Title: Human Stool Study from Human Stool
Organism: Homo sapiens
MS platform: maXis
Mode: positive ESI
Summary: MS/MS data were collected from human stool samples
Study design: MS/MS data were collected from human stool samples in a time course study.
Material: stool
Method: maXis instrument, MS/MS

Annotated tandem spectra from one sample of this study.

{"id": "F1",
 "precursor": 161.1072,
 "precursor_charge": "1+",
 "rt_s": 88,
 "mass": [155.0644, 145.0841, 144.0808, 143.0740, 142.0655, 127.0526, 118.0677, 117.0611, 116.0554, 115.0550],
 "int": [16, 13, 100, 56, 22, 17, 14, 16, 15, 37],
 "ion": ["", "", "C10H10N+ loss of NH3", "C10H9N+•", "", "", "", "", "", "C9H7+ loss of CH6N2"]}
Annotation: Ion formula C10H13N2+; adduct and structure open. This ion alone may not settle the call. (p = 0.98)

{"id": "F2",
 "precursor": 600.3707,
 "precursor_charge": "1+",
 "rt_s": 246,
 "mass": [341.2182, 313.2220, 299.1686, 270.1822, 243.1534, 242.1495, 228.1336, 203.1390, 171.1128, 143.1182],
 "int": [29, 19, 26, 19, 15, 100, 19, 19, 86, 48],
 "ion": ["", "C13H27N7O2+•", "C8H23N6O6+", "C13H24N3O3+", "", "C11H20N3O3+", "", "C9H19N2O3+", "C8H15N2O2+", "C7H15N2O+"]}
Annotation: C27H50N7O8+; most likely C27H49N7O8 as [M+H]+. No structure assigned. (p = 0.90)

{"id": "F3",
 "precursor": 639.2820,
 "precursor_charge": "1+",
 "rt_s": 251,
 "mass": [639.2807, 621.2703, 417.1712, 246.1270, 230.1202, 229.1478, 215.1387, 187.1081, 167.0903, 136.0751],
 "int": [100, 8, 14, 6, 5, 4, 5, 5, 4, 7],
 "ion": ["precursor", "C34H39F2N4O3S+ loss of H2O", "", "", "", "", "C10H19N2O3+", "C8H15N2O3+", "C7H16FOS+", "C8H10NO+"]}
Annotation: Ion C34H41F2N4O4S+; neutral C34H40F2N4O4S, RDBE 16; structure open.

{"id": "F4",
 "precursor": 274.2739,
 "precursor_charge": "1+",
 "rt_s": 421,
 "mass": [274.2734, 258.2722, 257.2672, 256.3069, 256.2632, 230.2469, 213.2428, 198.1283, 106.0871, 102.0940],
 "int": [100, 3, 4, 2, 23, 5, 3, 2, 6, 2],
 "ion": ["precursor", "", "", "", "C16H34NO+ loss of H2O", "", "", "", "C4H12NO2+", ""]}
Annotation: Ion formula C16H36NO2+; adduct and structure open. (p = 0.99).
Candidates, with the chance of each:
  Palmitic acid, CCCCCCCCCCCCCCCC(=O)O as [M+NH4]+ 0.28
  Lauryldiethanolamine, CCCCCCCCCCCCN(CCO)CCO as [M+H]+ 0.07
  none of these 0.65

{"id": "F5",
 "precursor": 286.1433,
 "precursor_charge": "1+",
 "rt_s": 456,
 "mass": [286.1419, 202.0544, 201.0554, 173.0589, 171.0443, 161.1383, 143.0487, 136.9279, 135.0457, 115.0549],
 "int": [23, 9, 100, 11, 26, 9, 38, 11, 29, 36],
 "ion": ["precursor", "", "C12H9O3+ loss of C5H11N", "", "C11H7O2+", "", "C10H7O+", "", "", "C9H7+"]}
Annotation: Ion formula C17H20NO3+; adduct and structure open. Likely class: Benzodioxoles. (p = 1.00)

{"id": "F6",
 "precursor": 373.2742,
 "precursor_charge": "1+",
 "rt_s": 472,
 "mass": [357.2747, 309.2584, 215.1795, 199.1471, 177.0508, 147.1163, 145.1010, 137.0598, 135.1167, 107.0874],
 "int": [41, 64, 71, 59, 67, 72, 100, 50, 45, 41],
 "ion": ["", "C23H33+ loss of CH2O2 + H2O", "C16H23+", "", "", "C11H15+", "C11H13+", "C8H9O2+", "C10H15+", ""]}
Annotation: Ion formula C24H37O3+; adduct and structure open. Likely class: Steroids and steroid derivatives. (p = 1.00)

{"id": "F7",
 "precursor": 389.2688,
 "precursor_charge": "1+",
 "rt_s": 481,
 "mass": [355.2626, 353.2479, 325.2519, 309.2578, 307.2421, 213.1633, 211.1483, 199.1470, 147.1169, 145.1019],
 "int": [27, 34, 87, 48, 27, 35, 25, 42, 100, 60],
 "ion": ["", "C24H33O2+ loss of 2 H2O", "C23H33O+ loss of CH2O2 + H2O", "C23H33+ loss of CH4O4", "C23H31+ loss of CH6O4", "C16H21+", "C16H19+", "", "C11H15+", "C11H13+"]}
Annotation: Ion formula C24H37O4+; adduct and structure open. Likely class: Steroids and steroid derivatives. (p = 1.00)

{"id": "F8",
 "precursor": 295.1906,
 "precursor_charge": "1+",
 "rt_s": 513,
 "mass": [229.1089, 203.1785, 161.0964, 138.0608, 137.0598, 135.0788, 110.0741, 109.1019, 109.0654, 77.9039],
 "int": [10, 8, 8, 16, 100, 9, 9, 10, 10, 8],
 "ion": ["", "", "C11H13O+", "", "C8H9O2+", "", "", "C8H13+", "C7H9O+", ""]}
Annotation: Ion formula C17H27O4+; adduct and structure open. (p = 0.90)

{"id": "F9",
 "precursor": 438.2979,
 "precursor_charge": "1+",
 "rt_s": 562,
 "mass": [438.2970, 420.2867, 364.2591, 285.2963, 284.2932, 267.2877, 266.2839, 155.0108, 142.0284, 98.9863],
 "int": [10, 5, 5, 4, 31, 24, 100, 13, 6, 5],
 "ion": ["precursor", "C21H43NO5P+ loss of H2O", "", "", "", "", "C18H36N+", "C3H8O5P+", "", ""]}
Annotation: C21H45NO6P+; most likely C21H44NO6P as [M+H]+. No structure assigned. Likely class: Glycerophospholipids. (p = 0.94)

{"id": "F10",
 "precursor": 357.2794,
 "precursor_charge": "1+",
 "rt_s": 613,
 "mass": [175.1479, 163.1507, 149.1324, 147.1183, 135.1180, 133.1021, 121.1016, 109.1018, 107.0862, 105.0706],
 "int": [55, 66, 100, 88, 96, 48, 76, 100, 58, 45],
 "ion": ["C13H19+", "", "C11H17+", "", "C10H15+", "C10H13+", "C9H13+", "C8H13+", "C8H11+", "C8H9+"]}
Annotation: Ion formula C24H37O2+; adduct and structure open. (p = 0.96)

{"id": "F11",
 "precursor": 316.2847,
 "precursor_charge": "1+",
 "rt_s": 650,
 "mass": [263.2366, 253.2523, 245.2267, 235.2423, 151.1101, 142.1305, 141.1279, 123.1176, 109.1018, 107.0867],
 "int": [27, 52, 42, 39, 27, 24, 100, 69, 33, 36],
 "ion": ["C18H31O+ loss of 2 H2O + NH3", "C17H33O+ loss of CH5NO2", "C18H29+ loss of H9NO3", "C17H31+ loss of CH7NO3", "", "", "C9H17O+", "C9H15+", "C8H13+", "C8H11+"]}
Annotation: C18H38NO3+; most likely C18H34O3 as [M+NH4]+. No structure assigned. Likely class: Fatty Acyls. (p = 0.95).
Candidates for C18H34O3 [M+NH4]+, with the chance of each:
  10-Oxooctadecanoic acid, CCCCCCCCC(=O)CCCCCCCCC(=O)O 0.48
  9-Oxooctadecanoic acid, CCCCCCCCCC(=O)CCCCCCCC(=O)O 0.03
  none of these 0.49

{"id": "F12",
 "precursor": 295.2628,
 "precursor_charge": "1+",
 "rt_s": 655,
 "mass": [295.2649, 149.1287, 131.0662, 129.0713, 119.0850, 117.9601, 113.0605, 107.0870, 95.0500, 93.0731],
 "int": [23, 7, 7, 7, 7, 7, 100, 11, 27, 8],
 "ion": ["precursor", "", "", "", "C9H11+", "", "C6H9O2+", "", "C6H7O+", ""]}
Annotation: Ion formula C19H35O2+; adduct and structure open. (p = 0.94).
Candidates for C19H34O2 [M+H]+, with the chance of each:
  tridecan-7-yl hexa-2,4-dienoate, CC=CC=CC(=O)OC(CCCCCC)CCCCCC 0.08
  [(2E)-3,7-dimethylocta-2,6-dienyl] nonanoate, CCCCCCCCC(=O)OCC=C(C)CCC=C(C)C 0.05
  tridecyl (E)-3-cyclopropylprop-2-enoate, CCCCCCCCCCCCCOC(=O)C=CC1CC1 0.04
  none of these 0.83

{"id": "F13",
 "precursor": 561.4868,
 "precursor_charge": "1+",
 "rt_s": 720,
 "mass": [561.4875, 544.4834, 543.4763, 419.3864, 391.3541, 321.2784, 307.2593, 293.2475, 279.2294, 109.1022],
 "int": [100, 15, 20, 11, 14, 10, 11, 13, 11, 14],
 "ion": ["precursor", "C36H64O3+•", "C36H63O3+ loss of H2O", "", "", "C21H37O2+", "", "C19H33O2+", "", "C8H13+"]}
Annotation: Ion formula C36H65O4+; adduct and structure open. Likely class: Fatty Acyls. (p = 0.99)

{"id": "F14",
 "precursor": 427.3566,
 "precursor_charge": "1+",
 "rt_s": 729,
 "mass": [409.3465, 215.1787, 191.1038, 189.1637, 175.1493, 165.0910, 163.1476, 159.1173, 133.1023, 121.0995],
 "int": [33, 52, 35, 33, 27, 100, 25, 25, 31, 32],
 "ion": ["C29H45O+ loss of H2O", "C16H23+", "", "C14H21+", "C13H19+", "C10H13O2+", "C12H19+", "C12H15+", "C10H13+", ""]}
Annotation: Ion formula C29H47O2+; adduct and structure open. (p = 0.99)

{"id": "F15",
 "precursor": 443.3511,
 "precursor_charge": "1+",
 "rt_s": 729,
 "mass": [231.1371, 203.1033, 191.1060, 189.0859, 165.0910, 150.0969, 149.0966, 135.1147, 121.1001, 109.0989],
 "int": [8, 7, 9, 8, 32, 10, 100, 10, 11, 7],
 "ion": ["", "", "C12H15O2+", "", "C10H13O2+", "", "C10H13O+", "", "", ""]}
Annotation: Ion formula C29H47O3+; adduct and structure open. (p = 0.91)
